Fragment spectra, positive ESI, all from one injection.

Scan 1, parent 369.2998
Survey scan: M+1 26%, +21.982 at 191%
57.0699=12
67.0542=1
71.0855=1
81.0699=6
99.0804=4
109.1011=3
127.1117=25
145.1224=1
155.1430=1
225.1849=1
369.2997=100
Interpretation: The ion is C22H41O4+. Confidence 1.00. Retention 8.4 min. Collision energy 23.

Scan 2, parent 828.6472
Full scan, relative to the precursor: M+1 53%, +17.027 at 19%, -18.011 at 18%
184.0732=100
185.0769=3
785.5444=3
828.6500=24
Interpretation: The ion is C47H91NO8P+. Class: Glycerophospholipids. Confidence 0.99. Retention 8.4 min. Collision energy 23.

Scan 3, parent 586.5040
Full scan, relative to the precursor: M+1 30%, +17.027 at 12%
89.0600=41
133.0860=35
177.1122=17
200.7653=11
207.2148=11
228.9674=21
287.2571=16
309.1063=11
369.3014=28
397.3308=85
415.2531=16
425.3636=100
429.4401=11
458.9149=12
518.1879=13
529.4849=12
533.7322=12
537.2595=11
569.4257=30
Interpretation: Tentative composition C34H68NO6+. Retention 8.6 min. Collision energy 23.

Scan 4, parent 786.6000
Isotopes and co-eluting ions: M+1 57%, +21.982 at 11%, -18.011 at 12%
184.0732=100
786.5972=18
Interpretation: The ion is C44H85NO8P+. Class: Glycerophospholipids. Confidence 0.99. Retention 8.5 min. Collision energy 23.

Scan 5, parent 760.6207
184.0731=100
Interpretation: Lipid PC O-35:1 (C43H86NO7P, [M+H]+); chains and positions are not fixed. Confidence 0.93. Retention 8.6 min. Collision energy 23.

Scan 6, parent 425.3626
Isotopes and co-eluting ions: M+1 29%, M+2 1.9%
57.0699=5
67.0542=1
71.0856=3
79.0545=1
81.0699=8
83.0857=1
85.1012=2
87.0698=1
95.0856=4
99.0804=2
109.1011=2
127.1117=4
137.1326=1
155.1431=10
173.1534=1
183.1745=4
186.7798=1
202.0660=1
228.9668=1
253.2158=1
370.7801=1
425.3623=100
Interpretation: The ion is C26H49O4+. Confidence 1.00. Retention 8.7 min. Collision energy 23.

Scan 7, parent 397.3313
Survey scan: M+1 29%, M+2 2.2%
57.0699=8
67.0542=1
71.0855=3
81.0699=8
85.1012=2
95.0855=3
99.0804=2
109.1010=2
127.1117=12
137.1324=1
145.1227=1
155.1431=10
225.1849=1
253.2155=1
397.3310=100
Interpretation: The ion is C24H45O4+. Class: Fatty Acyls. Possibly formed in the source. Confidence 0.99. Retention 8.5 min. Collision energy 23.

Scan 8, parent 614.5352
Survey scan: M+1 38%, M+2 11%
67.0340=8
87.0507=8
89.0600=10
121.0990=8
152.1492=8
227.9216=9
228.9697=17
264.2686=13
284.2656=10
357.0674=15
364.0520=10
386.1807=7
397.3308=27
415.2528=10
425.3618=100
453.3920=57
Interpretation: Tentative composition C36H72NO6+. Retention 8.6 min. Collision energy 23.

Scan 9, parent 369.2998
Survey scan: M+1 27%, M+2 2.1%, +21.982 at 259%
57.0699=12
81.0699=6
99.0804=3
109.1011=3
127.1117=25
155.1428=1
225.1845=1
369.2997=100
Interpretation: The ion is C22H41O4+. Class: Fatty Acyls. Possibly formed in the source. Confidence 1.00. Retention 8.6 min. Collision energy 23.

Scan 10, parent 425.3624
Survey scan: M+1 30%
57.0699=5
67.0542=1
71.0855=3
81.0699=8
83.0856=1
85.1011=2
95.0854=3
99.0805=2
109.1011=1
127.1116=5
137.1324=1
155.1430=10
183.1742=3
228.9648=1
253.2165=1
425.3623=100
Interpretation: The ion is C26H49O4+. Possibly formed in the source. Confidence 1.00. Retention 8.5 min. Collision energy 23.

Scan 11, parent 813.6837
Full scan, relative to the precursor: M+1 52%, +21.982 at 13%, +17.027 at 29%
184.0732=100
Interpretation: C47H94N2O6P+; most likely C47H93N2O6P as [M+H]+. No structure assigned. Class: Sphingolipids. Confidence 0.97. Retention 8.8 min. Collision energy 23.

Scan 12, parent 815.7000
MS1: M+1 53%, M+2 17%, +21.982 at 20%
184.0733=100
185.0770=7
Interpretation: Lipid SM 42:1;O2 (C47H95N2O6P, [M+H]+); chains and positions are not fixed. Confidence 0.97. Retention 8.7 min. Collision energy 23.

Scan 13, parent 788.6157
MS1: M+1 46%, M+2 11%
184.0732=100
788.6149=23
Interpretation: C44H87NO8P+; most likely C44H86NO8P as [M+H]+. No structure assigned. Class: Glycerophospholipids. Confidence 0.95. Retention 8.5 min. Collision energy 23.

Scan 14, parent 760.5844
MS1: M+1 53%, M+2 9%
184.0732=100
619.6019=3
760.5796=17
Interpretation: C42H83NO8P+; most likely C42H82NO8P as [M+H]+. No structure assigned. Class: Glycerophospholipids. Confidence 0.91. Retention 8.7 min. Collision energy 23.

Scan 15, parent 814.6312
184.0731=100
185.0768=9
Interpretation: C46H89NO8P+; most likely C46H88NO8P as [M+H]+. No structure assigned. Confidence 0.99. Retention 8.7 min. Collision energy 23.

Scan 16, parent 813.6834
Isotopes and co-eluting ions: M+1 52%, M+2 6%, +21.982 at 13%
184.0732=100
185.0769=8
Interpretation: C47H94N2O6P+; most likely C47H93N2O6P as [M+H]+. No structure assigned. Class: Sphingolipids. Confidence 0.97. Retention 8.5 min. Collision energy 23.

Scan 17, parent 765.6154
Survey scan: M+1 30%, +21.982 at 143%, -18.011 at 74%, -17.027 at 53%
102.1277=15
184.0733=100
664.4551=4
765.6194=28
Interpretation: Not annotated. Retention 8.4 min. Collision energy 23.

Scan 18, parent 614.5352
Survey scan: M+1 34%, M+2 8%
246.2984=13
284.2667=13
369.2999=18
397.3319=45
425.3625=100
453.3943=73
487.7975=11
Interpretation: C36H72NO6+; most likely C36H68O6 as [M+NH4]+. No structure assigned. Class: Glycerolipids. Confidence 0.98. Retention 8.7 min. Collision energy 23.

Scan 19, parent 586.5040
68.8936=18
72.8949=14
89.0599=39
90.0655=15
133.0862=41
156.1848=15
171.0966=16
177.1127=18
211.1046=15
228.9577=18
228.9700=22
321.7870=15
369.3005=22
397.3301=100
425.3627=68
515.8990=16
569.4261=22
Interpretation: Tentative composition C34H68NO6+. Retention 8.4 min. Collision energy 23.

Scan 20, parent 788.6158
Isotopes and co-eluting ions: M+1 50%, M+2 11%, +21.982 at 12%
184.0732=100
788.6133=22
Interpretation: Lipid PC 36:1 (C44H86NO8P, [M+H]+); chains and positions are not fixed. Confidence 0.95. Retention 8.7 min. Collision energy 23.

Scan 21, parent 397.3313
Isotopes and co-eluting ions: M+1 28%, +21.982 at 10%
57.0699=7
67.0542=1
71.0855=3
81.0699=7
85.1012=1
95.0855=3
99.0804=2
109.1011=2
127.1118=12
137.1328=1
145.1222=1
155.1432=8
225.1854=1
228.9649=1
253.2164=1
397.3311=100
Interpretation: The ion is C24H45O4+. Class: Fatty Acyls. Possibly formed in the source. Confidence 0.99. Retention 8.6 min. Collision energy 23.

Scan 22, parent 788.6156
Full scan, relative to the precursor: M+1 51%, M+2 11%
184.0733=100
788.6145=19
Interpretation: Lipid PC 36:1 (C44H86NO8P, [M+H]+); chains and positions are not fixed. Confidence 0.95. Retention 8.4 min. Collision energy 23.

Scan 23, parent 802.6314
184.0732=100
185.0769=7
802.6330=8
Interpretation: C45H89NO8P+; most likely C45H88NO8P as [M+H]+. No structure assigned. Confidence 1.00. Retention 8.6 min. Collision energy 23.

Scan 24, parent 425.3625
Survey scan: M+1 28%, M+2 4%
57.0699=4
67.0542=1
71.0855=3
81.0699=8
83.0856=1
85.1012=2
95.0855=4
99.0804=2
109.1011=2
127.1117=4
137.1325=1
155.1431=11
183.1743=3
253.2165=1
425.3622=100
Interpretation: The ion is C26H49O4+. Possibly formed in the source. Confidence 1.00. Retention 8.3 min. Collision energy 23.

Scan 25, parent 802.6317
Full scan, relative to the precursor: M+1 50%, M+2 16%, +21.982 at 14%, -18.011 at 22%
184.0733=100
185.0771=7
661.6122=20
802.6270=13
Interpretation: The ion is C45H89NO8P+. Class: Glycerophospholipids. Confidence 0.99. Retention 8.8 min. Collision energy 23.

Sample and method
Sample origin: Homo sapiens
Acquired on: Thermo Orbitrap Exploris 240
Study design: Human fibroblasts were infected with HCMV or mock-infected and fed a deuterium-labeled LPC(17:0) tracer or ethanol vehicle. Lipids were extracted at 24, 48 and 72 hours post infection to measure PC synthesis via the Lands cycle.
Time: 48 hours post infection
Strain: HFF-hTERT fibroblasts
Treatment: HCMV infection (TB40/E-GFP)
Material: cultured fibroblast cells
Data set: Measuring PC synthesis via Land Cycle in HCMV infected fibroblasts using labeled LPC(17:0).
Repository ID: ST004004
